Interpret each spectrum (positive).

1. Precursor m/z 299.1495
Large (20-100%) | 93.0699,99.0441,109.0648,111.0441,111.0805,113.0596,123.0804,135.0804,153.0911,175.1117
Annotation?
Composition C15H23O6+; not identified further. Retention 194 s.
Assigned peaks: 93.0699 = C7H9+; 99.0441 = C5H7O2+; 109.0648 = C7H9O+; 111.0441 = C6H7O2+; 111.0805 = C7H11O+; 113.0596 = C6H9O2+; 135.0804 = C9H11O+; 153.0911 = C9H13O2+; 175.1117 = C12H15O+

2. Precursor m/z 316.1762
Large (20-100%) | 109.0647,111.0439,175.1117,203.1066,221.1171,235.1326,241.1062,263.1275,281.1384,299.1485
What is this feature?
C15H26NO6+; most likely C15H22O6 as [M+NH4]+. No structure assigned. Retention 195 s.
Assigned peaks: 109.0647 = C7H9O+; 111.0439 = C6H7O2+; 175.1117 = C12H15O+; 203.1066 = C13H15O2+; 221.1171 = C13H17O3+ (loss of C2H9NO3); 235.1326 = C14H19O3+ (loss of CH7NO3); 241.1062 = C12H17O5+ (loss of C3H9NO); 263.1275 = C15H19O4+ (loss of 2 H2O + NH3); 281.1384 = C15H21O5+ (loss of H2O + NH3); 299.1485 = C15H23O6+ (loss of NH3)

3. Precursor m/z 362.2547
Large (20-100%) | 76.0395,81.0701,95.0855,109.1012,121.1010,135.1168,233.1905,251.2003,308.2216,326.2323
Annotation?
C18H36NO6+; most likely C18H35NO6 as [M+H]+. No structure assigned. Retention 196 s.
Structure candidates for C18H35NO6 [M+H]+, most likely first: O=C(O)CNC(=O)CCCCCCCC(O)C(O)CCCCCCO (in silico) (16%); none of these (84%)
Assigned peaks: 76.0395 = C2H6NO2+; 81.0701 = C6H9+; 95.0855 = C7H11+; 109.1012 = C8H13+; 135.1168 = C10H15+; 233.1905 = C16H25O+; 251.2003 = C16H27O2+; 308.2216 = C18H30NO3+ (loss of 3 H2O); 326.2323 = C18H32NO4+ (loss of 2 H2O)

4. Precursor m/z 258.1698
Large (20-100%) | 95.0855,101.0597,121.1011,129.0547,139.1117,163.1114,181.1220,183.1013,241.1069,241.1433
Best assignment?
Composition C13H24NO4+; not identified further. Retention 198 s.
Assigned peaks: 95.0855 = C7H11+; 101.0597 = C5H9O2+; 129.0547 = C6H9O3+; 139.1117 = C9H15O+; 163.1114 = C11H15O+ (loss of C2H9NO3); 181.1220 = C11H17O2+ (loss of C2H7NO2); 183.1013 = C10H15O3+ (loss of C3H9NO); 241.1433 = C13H21O4+ (loss of NH3)

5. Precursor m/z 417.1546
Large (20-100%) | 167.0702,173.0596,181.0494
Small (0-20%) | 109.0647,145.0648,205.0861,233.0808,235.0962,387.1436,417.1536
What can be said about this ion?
Composition C22H25O8+; not identified further. Class: Furanoid lignans. Retention 198 s.
Structure candidates for C22H26O9 [M+H-H2O]+, most likely first: Ciwujiatone, COc1cc(C(=O)C2COC(c3cc(OC)c(O)c(OC)c3)C2CO)cc(OC)c1O (34%); none of these (66%)
Assigned peaks: 145.0648 = C10H9O+; 167.0702 = C9H11O3+; 173.0596 = C11H9O2+; 181.0494 = C9H9O4+; 205.0861 = C12H13O3+; 233.0808 = C13H13O4+; 235.0962 = C13H15O4+; 387.1436 = C21H23O7+ (loss of CH2O); 417.1536 = C22H25O8+ precursor

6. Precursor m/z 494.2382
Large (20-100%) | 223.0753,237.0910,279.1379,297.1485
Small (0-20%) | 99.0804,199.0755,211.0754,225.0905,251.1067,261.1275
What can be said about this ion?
C25H36NO9+; most likely C25H32O9 as [M+NH4]+. No structure assigned. Retention 199 s.
Assigned peaks: 99.0804 = C6H11O+; 199.0755 = C13H11O2+; 211.0754 = C14H11O2+; 223.0753 = C15H11O2+; 225.0905 = C15H13O2+; 237.0910 = C16H13O2+; 251.1067 = C17H15O2+; 261.1275 = C19H17O+; 297.1485 = C19H21O3+

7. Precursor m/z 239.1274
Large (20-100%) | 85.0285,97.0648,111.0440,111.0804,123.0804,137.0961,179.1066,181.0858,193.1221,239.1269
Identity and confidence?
Composition C13H19O4+; not identified further. Retention 199 s.
Assigned peaks: 85.0285 = C4H5O2+; 97.0648 = C6H9O+; 111.0440 = C6H7O2+; 111.0804 = C7H11O+; 137.0961 = C9H13O+; 179.1066 = C11H15O2+ (loss of C2H4O2); 181.0858 = C10H13O3+ (loss of C3H6O); 193.1221 = C12H17O2+ (loss of CH2O2); 239.1269 = C13H19O4+ precursor

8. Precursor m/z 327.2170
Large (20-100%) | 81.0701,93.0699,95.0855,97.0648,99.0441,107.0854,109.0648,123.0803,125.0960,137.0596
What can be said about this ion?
C18H31O5+; most likely C18H30O5 as [M+H]+. No structure assigned. Retention 200 s.
Assigned peaks: 81.0701 = C6H9+; 93.0699 = C7H9+; 95.0855 = C7H11+; 97.0648 = C6H9O+; 99.0441 = C5H7O2+; 107.0854 = C8H11+; 109.0648 = C7H9O+; 125.0960 = C8H13O+; 137.0596 = C8H9O2+

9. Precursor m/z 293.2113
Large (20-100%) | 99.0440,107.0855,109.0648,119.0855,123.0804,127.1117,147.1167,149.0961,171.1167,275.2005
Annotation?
Composition C18H29O3+; not identified further. Retention 201 s.
Assigned peaks: 99.0440 = C5H7O2+; 107.0855 = C8H11+; 109.0648 = C7H9O+; 119.0855 = C9H11+; 127.1117 = C8H15O+; 147.1167 = C11H15+; 149.0961 = C10H13O+; 275.2005 = C18H27O2+ (loss of H2O)

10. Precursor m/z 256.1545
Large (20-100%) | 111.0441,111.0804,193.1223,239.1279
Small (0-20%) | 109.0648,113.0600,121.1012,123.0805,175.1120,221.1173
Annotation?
Composition C13H22NO4+; not identified further. Retention 201 s.
Assigned peaks: 109.0648 = C7H9O+; 111.0441 = C6H7O2+; 111.0804 = C7H11O+; 193.1223 = C12H17O2+ (loss of CH5NO2); 221.1173 = C13H17O3+ (loss of H2O + NH3); 239.1279 = C13H19O4+ (loss of NH3)

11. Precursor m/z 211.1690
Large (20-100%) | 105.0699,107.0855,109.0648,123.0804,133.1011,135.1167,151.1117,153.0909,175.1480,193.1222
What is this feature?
C13H23O2+; most likely C13H22O2 as [M+H]+. No structure assigned. Retention 202 s.
Assigned peaks: 105.0699 = C8H9+; 107.0855 = C8H11+; 109.0648 = C7H9O+; 133.1011 = C10H13+ (loss of C3H10O2); 135.1167 = C10H15+ (loss of C3H8O2); 151.1117 = C10H15O+ (loss of C3H8O); 153.0909 = C9H13O2+ (loss of C4H10); 175.1480 = C13H19+ (loss of 2 H2O)

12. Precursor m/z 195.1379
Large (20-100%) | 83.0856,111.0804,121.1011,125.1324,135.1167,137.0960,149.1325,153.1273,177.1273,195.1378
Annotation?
Composition C12H19O2+; not identified further. Retention 204 s.
Assigned peaks: 83.0856 = C6H11+; 111.0804 = C7H11O+ (loss of C5H8O); 125.1324 = C9H17+ (loss of C3H2O2); 135.1167 = C10H15+ (loss of C2H4O2); 137.0960 = C9H13O+ (loss of C3H6O); 149.1325 = C11H17+ (loss of CH2O2); 153.1273 = C10H17O+ (loss of C2H2O); 177.1273 = C12H17O+ (loss of H2O); 195.1378 = C12H19O2+ precursor

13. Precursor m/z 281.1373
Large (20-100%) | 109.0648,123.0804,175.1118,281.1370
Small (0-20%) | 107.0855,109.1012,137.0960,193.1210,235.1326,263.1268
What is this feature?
C15H21O5+; most likely C15H20O5 as [M+H]+. No structure assigned. Retention 206 s.
Structure candidates for C15H20O5 [M+H]+, most likely first: Phaseic acid, CC(C=CC1(O)C2(C)COC1(C)CC(=O)C2)=CC(=O)O (19%); none of these (81%)
Assigned peaks: 107.0855 = C8H11+; 109.0648 = C7H9O+; 109.1012 = C8H13+; 137.0960 = C9H13O+; 175.1118 = C12H15O+; 235.1326 = C14H19O3+ (loss of CH2O2); 263.1268 = C15H19O4+ (loss of H2O); 281.1370 = C15H21O5+ precursor

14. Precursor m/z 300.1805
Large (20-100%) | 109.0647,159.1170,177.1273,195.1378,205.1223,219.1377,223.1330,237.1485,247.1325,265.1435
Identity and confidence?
Composition C15H26NO5+; not identified further. Retention 206 s.
Assigned peaks: 109.0647 = C7H9O+; 159.1170 = C12H15+; 177.1273 = C12H17O+; 195.1378 = C12H19O2+; 205.1223 = C13H17O2+ (loss of C2H9NO3); 219.1377 = C14H19O2+ (loss of CH7NO3); 223.1330 = C13H19O3+ (loss of C2H7NO2); 237.1485 = C14H21O3+ (loss of CH5NO2); 247.1325 = C15H19O3+ (loss of 2 H2O + NH3); 265.1435 = C15H21O4+ (loss of H2O + NH3)

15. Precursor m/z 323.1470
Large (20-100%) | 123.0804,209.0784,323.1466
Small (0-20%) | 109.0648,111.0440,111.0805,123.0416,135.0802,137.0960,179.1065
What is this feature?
Composition C15H24NaO6+; not identified further. This ion alone may not settle the call. Retention 207 s.
Assigned peaks: 109.0648 = C7H9O+; 111.0440 = C6H7O2+; 111.0805 = C7H11O+; 123.0416 = C5H8NaO2+; 135.0802 = C9H11O+; 137.0960 = C9H13O+; 179.1065 = C11H15O2+; 209.0784 = C9H14NaO4+; 323.1466 = C15H24NaO6+ precursor

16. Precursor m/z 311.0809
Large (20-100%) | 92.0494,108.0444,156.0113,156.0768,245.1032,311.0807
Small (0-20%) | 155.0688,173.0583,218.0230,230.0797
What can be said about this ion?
Level 2: Sulfadimethoxine | C12H14N4O4S | [M+H]+ | COc1cc(NS(=O)(=O)c2ccc(N)cc2)nc(OC)n1 Ambiguous: Sulfadoxine (COc1ncnc(NS(=O)(=O)c2ccc(N)cc2)c1OC) fits too. Retention 209 s.
Assigned peaks: 92.0494 = C6H6N+; 108.0444 = C6H6NO+; 156.0113 = C6H6NO2S+; 156.0768 = C6H10N3O2+; 218.0230 = C6H8N3O4S+ (loss of C6H7N); 245.1032 = C12H13N4O2+ (loss of H2O2S); 311.0807 = C12H15N4O4S+ precursor

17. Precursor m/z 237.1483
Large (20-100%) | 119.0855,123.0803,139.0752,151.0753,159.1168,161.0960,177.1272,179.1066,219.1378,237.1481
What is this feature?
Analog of 1,7,7-Trimethyl-1,2,3,3a,5a,6,7,8-Octahydrocyclopenta[c]pentalene-4-Carboxylic Acid (CC1CCC2C(C(=O)O)=CC3CC(C)(C)CC132); mass difference +1.9793, +O -CH2. That gives C14H20O3 ([M+H]+). The link is tentative. Retention 210 s.
Assigned peaks: 119.0855 = C9H11+; 139.0752 = C8H11O2+ (loss of C6H10O); 151.0753 = C9H11O2+ (loss of C5H10O); 159.1168 = C12H15+ (loss of C2H6O3); 161.0960 = C11H13O+ (loss of C3H8O2); 177.1272 = C12H17O+ (loss of C2H4O2); 179.1066 = C11H15O2+ (loss of C3H6O); 219.1378 = C14H19O2+ (loss of H2O); 237.1481 = C14H21O3+ precursor

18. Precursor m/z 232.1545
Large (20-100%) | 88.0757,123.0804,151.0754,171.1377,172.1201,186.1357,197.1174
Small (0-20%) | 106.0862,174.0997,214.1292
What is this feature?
Composition C11H22NO4+; not identified further. Retention 213 s.
Assigned peaks: 151.0754 = C9H11O2+ (loss of C2H11NO2); 171.1377 = C10H19O2+ (loss of CH3NO2); 197.1174 = C11H17O3+ (loss of H2O + NH3)

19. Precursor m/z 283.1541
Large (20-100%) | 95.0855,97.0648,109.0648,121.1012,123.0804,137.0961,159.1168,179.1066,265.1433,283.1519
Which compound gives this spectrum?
No annotation. Retention 213 s.

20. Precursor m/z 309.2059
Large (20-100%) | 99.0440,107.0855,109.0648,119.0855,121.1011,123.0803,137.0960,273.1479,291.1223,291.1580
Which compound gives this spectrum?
Composition C18H29O4+; not identified further. Retention 215 s.
Assigned peaks: 99.0440 = C5H7O2+; 107.0855 = C8H11+; 109.0648 = C7H9O+; 119.0855 = C9H11+; 137.0960 = C9H13O+

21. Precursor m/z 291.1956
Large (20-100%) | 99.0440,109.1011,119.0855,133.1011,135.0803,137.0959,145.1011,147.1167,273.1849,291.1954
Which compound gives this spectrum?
Composition C18H27O3+; not identified further. Retention 215 s.
Assigned peaks: 99.0440 = C5H7O2+; 109.1011 = C8H13+; 119.0855 = C9H11+; 133.1011 = C10H13+; 135.0803 = C9H11O+; 137.0959 = C9H13O+; 145.1011 = C11H13+; 147.1167 = C11H15+; 273.1849 = C18H25O2+ (loss of H2O); 291.1954 = C18H27O3+ precursor

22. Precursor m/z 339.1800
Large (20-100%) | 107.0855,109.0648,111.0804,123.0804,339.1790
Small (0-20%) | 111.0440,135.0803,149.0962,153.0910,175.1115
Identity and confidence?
Composition C18H27O6+; not identified further. Retention 216 s.
Assigned peaks: 107.0855 = C8H11+; 109.0648 = C7H9O+; 111.0440 = C6H7O2+; 111.0804 = C7H11O+; 135.0803 = C9H11O+; 149.0962 = C10H13O+; 153.0910 = C9H13O2+; 175.1115 = C12H15O+; 339.1790 = C18H27O6+ precursor

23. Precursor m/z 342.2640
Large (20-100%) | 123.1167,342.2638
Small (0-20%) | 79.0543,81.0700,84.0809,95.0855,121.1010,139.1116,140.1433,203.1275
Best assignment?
Composition C19H36NO4+; not identified further. Retention 216 s.
Assigned peaks: 81.0700 = C6H9+; 84.0809 = C5H10N+; 95.0855 = C7H11+; 123.1167 = C9H15+; 139.1116 = C9H15O+; 140.1433 = C9H18N+; 203.1275 = C10H19O4+; 342.2638 = C19H36NO4+ precursor

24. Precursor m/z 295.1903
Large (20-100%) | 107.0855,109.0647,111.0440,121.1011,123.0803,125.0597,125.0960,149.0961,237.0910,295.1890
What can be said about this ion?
Composition C17H27O4+; not identified further. Retention 218 s.
Assigned peaks: 107.0855 = C8H11+; 109.0647 = C7H9O+; 111.0440 = C6H7O2+; 125.0597 = C7H9O2+; 125.0960 = C8H13O+; 149.0961 = C10H13O+; 295.1890 = C17H27O4+ precursor

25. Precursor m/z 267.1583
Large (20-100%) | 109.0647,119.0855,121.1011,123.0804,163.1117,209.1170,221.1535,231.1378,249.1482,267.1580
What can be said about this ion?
Composition C15H23O4+; not identified further. Retention 219 s.
Assigned peaks: 109.0647 = C7H9O+; 119.0855 = C9H11+; 163.1117 = C11H15O+; 209.1170 = C12H17O3+ (loss of C3H6O); 221.1535 = C14H21O2+ (loss of CH2O2); 231.1378 = C15H19O2+ (loss of 2 H2O); 249.1482 = C15H21O3+ (loss of H2O); 267.1580 = C15H23O4+ precursor

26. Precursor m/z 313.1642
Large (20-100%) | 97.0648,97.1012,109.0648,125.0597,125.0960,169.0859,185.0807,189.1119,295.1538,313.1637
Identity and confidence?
Tentative composition C16H25O6+. Retention 220 s.
Assigned peaks: 97.0648 = C6H9O+; 97.1012 = C7H13+; 109.0648 = C7H9O+; 125.0597 = C7H9O2+; 125.0960 = C8H13O+; 169.0859 = C9H13O3+; 185.0807 = C9H13O4+; 189.1119 = C9H17O4+; 295.1538 = C16H23O5+ (loss of H2O); 313.1637 = C16H25O6+ precursor

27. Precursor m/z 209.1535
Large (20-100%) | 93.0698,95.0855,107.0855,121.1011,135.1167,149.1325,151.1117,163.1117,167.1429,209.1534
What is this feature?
Composition C13H21O2+; not identified further. Retention 221 s.
Assigned peaks: 93.0698 = C7H9+; 95.0855 = C7H11+; 107.0855 = C8H11+; 135.1167 = C10H15+ (loss of C3H6O2); 149.1325 = C11H17+ (loss of C2H4O2); 151.1117 = C10H15O+ (loss of C3H6O); 163.1117 = C11H15O+ (loss of C2H6O); 167.1429 = C11H19O+ (loss of C2H2O); 209.1534 = C13H21O2+ precursor

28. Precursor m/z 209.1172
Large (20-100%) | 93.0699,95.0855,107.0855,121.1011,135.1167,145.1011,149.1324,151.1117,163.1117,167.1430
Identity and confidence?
Composition C12H17O3+; not identified further. Retention 222 s.
Assigned peaks: 93.0699 = C7H9+; 95.0855 = C7H11+; 107.0855 = C8H11+; 135.1167 = C10H15+ (loss of C2H2O3); 145.1011 = C11H13+ (loss of CH2O2 + H2O); 151.1117 = C10H15O+ (loss of C2H2O2); 163.1117 = C11H15O+ (loss of CH2O2)

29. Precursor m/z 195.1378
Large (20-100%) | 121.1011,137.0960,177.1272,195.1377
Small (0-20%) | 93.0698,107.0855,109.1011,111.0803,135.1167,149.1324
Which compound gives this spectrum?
Composition C12H19O2+; not identified further. Retention 225 s.
Structure candidates for C12H18O2 [M+H]+, most likely first: 3,4,4-trimethyl-5-(2-oxopropyl)cyclohex-2-en-1-one, CC(=O)CC1CC(=O)C=C(C)C1(C)C (11%); 7,7-dimethyl-1-(2-oxopropyl)bicyclo[2.2.1]heptan-2-one, CC(=O)CC12CCC(CC1=O)C2(C)C (7%); none of these (82%)
Assigned peaks: 93.0698 = C7H9+; 107.0855 = C8H11+ (loss of C4H8O2); 109.1011 = C8H13+ (loss of C4H6O2); 111.0803 = C7H11O+ (loss of C5H8O); 135.1167 = C10H15+ (loss of C2H4O2); 137.0960 = C9H13O+ (loss of C3H6O); 149.1324 = C11H17+ (loss of CH2O2); 177.1272 = C12H17O+ (loss of H2O); 195.1377 = C12H19O2+ precursor

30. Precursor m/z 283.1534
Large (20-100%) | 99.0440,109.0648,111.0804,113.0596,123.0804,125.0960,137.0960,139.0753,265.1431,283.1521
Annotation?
Composition C15H23O5+; not identified further. Retention 226 s.
Assigned peaks: 99.0440 = C5H7O2+; 109.0648 = C7H9O+; 111.0804 = C7H11O+; 113.0596 = C6H9O2+; 125.0960 = C8H13O+; 137.0960 = C9H13O+; 139.0753 = C8H11O2+; 265.1431 = C15H21O4+ (loss of H2O); 283.1521 = C15H23O5+ precursor

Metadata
Species named by the depositors: Homo sapiens
Mass spectrometer: Q Exactive
Sample: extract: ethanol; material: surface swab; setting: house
Title: Homechem LCMS data
